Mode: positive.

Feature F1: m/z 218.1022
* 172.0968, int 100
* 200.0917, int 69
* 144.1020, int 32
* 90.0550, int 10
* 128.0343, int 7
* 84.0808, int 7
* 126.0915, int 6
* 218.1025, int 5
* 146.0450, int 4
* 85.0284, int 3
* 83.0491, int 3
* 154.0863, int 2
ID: Ion C9H16NO5+, likely [M+H]+ of C9H15NO5; structure open. Estimated probability 0.97. Eluted at 414 s.

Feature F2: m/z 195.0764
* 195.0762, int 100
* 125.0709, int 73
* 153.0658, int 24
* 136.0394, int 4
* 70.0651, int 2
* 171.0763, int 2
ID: The ion is C9H11N2O3+. Estimated probability 1.00. Eluted at 415 s.

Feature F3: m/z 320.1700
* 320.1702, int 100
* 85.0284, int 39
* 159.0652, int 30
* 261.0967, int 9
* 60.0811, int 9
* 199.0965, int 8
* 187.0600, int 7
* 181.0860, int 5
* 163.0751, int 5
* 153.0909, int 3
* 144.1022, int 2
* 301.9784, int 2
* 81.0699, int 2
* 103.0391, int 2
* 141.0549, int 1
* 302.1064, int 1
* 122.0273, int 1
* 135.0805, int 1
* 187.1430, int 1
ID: Ion C14H26NO7+, likely [M+H]+ of C14H25NO7; structure open. Class: Fatty Acyls. Estimated probability 0.93. Eluted at 415 s.

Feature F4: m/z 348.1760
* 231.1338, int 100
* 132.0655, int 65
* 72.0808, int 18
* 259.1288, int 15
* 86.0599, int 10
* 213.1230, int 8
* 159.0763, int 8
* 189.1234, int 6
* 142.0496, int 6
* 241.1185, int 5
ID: Ion C14H26N3O7+, likely [M+H]+ of C14H25N3O7; structure open. Estimated probability 0.99. Eluted at 416 s.

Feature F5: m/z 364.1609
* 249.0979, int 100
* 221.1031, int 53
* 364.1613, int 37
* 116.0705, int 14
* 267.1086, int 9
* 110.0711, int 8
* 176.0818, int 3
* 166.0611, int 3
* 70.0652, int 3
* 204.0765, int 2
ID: [M+H]+, C16H21N5O5, O=C1CCC(C(=O)NC(Cc2cnc[nH]2)C(=O)N2CCCC2C(=O)O)N1, Pglu-his-pro [level 2] Stereochemistry is not determined. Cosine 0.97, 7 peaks. Eluted at 417 s.

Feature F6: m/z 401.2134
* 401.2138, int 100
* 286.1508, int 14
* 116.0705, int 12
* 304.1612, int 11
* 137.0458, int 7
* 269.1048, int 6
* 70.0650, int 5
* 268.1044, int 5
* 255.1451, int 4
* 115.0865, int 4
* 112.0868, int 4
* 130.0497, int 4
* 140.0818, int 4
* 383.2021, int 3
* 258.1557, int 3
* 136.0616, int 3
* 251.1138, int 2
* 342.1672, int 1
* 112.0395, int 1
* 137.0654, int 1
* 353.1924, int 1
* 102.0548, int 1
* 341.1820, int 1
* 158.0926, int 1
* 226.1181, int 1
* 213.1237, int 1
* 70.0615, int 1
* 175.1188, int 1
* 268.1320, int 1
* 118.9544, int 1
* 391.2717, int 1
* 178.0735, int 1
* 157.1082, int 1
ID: Ion C16H29N6O6+, likely [M+H]+ of C16H28N6O6; structure open. Estimated probability 0.95. Eluted at 418 s.

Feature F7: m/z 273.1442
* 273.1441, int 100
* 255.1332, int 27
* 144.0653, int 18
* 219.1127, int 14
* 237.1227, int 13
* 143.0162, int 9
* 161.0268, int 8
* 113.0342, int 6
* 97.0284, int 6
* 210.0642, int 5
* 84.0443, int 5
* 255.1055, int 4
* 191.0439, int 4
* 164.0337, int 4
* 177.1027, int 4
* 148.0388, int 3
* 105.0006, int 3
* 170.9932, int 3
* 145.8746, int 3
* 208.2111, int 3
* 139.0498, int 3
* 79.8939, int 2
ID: Tentative composition C12H21N2O5+. Estimated probability 0.65. Eluted at 418 s.

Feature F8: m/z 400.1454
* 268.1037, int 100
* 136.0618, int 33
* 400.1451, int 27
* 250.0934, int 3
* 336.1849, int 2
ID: Ion C15H22N5O8+, likely [M+H]+ of C15H21N5O8; structure open. Estimated probability 0.97. Eluted at 419 s.
Structure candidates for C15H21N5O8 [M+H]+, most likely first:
OCC1OC(Nc2ncnc3c2ncn3C2OC(CO)C(O)C2O)C(O)C1O, p=0.17
Nc1ncnc2c1ncn2C1OC(COC2OC(CO)C(O)C2O)C(O)C1O, p=0.04
none of these, p=0.79

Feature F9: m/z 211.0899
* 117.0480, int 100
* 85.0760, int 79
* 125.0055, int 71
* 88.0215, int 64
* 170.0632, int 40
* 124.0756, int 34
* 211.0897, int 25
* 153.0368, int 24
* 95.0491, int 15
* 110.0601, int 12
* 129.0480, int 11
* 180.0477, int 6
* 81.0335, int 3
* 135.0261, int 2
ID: The ion is C10H15N2OS+. Estimated probability 0.99. Eluted at 420 s.

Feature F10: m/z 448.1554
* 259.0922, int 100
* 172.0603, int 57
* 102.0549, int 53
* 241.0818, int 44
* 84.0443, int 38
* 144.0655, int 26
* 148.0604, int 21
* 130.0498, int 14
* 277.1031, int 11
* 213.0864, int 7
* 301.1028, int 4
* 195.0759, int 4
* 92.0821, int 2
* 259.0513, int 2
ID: Ion C17H26N3O11+, likely [M+H]+ of C17H25N3O11; structure open. Estimated probability 0.98. Eluted at 421 s.
Structure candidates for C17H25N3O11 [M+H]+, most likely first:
CC(=O)NC(CCC(=O)O)C(=O)NC(CCC(=O)O)C(=O)NC(CCC(=O)O)C(=O)O (in silico), p=0.20
none of these, p=0.80

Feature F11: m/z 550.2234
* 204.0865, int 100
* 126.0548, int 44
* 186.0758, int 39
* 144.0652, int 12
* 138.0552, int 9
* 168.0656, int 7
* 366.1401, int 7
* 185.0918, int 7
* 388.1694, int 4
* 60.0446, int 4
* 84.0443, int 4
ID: The ion is C22H36N3O13+. Estimated probability 1.00. Eluted at 421 s.
Structure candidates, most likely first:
(NAG)(NAM)-A, CC(=O)NC1C(OC2C(CO)OC(O)C(NC(C)=O)C2OC(C)C(=O)NC(C)C(=O)O)OC(CO)C(O)C1O as [M+H-H2O]+, p=0.30
(NAG)(anNAM)-A, CC(=O)NC1C(OC2C3COC(O3)C(NC(C)=O)C2OC(C)C(=O)NC(C)C(=O)O)OC(CO)C(O)C1O as [M+H]+, p=0.10
none of these, p=0.60

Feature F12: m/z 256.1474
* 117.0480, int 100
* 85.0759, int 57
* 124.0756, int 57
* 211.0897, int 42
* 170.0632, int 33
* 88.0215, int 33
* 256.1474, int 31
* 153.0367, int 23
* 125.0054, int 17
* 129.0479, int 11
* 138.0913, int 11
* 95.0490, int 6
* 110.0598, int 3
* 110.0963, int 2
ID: Ion C12H22N3OS+, likely [M+H]+ of C12H21N3OS; structure open. Estimated probability 0.91. Eluted at 421 s.

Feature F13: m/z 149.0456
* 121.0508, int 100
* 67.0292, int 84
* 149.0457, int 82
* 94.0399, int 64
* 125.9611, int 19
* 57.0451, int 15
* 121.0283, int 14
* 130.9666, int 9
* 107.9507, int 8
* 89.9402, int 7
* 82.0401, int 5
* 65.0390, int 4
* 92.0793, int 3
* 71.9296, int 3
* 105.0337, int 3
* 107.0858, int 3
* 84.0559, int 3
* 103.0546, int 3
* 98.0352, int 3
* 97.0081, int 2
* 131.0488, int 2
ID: Ion C6H5N4O+, likely [M+H]+ of C6H4N4O; structure open. Estimated probability 0.98. Eluted at 421 s.

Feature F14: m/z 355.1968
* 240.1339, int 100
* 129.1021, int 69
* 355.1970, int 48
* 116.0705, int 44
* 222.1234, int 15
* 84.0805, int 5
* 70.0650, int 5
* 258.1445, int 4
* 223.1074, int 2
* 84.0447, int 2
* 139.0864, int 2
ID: Ion C16H27N4O5+, likely [M+H]+ of C16H26N4O5; structure open. Estimated probability 0.97. Eluted at 421 s.
Structure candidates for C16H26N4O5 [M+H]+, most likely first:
NCCCCC(NC(=O)C1CCC(=O)N1)C(=O)N1CCCC1C(=O)O (in silico), p=0.21
none of these, p=0.79

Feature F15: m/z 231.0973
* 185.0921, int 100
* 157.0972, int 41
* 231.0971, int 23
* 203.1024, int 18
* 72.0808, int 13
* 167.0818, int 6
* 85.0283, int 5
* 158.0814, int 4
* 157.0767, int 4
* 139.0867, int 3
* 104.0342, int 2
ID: Ion C9H15N2O5+, likely [M+H]+ of C9H14N2O5; structure open. Estimated probability 0.71. Eluted at 423 s.

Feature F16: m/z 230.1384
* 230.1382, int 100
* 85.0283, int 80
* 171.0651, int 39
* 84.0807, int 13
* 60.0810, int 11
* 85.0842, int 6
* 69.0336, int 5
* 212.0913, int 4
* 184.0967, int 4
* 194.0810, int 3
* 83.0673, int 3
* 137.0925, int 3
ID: [M+H]+ of CAR 4:1, C11H19NO4 (rule-based lipid annotation). The chain is known only by its carbons and double bonds. Eluted at 425 s.

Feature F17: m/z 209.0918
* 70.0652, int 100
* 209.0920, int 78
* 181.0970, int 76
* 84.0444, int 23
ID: The ion is C10H13N2O3+. Estimated probability 1.00. Eluted at 426 s.
Structure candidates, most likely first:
1,7-diazatricyclo[7.3.0.03,7]dodecane-2,6,8-trione, O=C1C2CCC(=O)N2C(=O)C2CCCN12 as [M+H]+, p=0.21
Cyclo(Pro-Glu), O=C(O)CCC1NC(=O)C2CCCN2C1=O as [M+H-H2O]+, p=0.10
PyroGlu-Pro, O=C1CCC(C(=O)N2CCCC2C(=O)O)N1 as [M+H-H2O]+, p=0.06
none of these, p=0.63

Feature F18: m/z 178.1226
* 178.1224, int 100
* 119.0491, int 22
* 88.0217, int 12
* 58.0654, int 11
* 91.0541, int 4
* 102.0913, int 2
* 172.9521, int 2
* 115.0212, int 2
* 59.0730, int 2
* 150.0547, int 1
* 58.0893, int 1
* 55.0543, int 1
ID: The ion is C11H16NO+. Estimated probability 1.00. Eluted at 426 s.
Structure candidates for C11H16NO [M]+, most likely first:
(3-formylphenyl)methyl-trimethylazanium, C[N+](C)(C)Cc1cccc(C=O)c1, p=0.34
(2-formylphenyl)methyl-trimethylazanium, C[N+](C)(C)Cc1ccccc1C=O, p=0.27
trimethyl(phenacyl)azanium, C[N+](C)(C)CC(=O)c1ccccc1, p=0.16
(4-formylphenyl)methyl-trimethylazanium, C[N+](C)(C)Cc1ccc(C=O)cc1, p=0.04
none of these, p=0.19

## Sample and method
Species: Homo sapiens
Material: meconium
Method: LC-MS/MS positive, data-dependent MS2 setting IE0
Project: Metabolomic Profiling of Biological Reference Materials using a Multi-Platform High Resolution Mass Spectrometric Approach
Tags: Metabolomics, Biofluid
MassIVE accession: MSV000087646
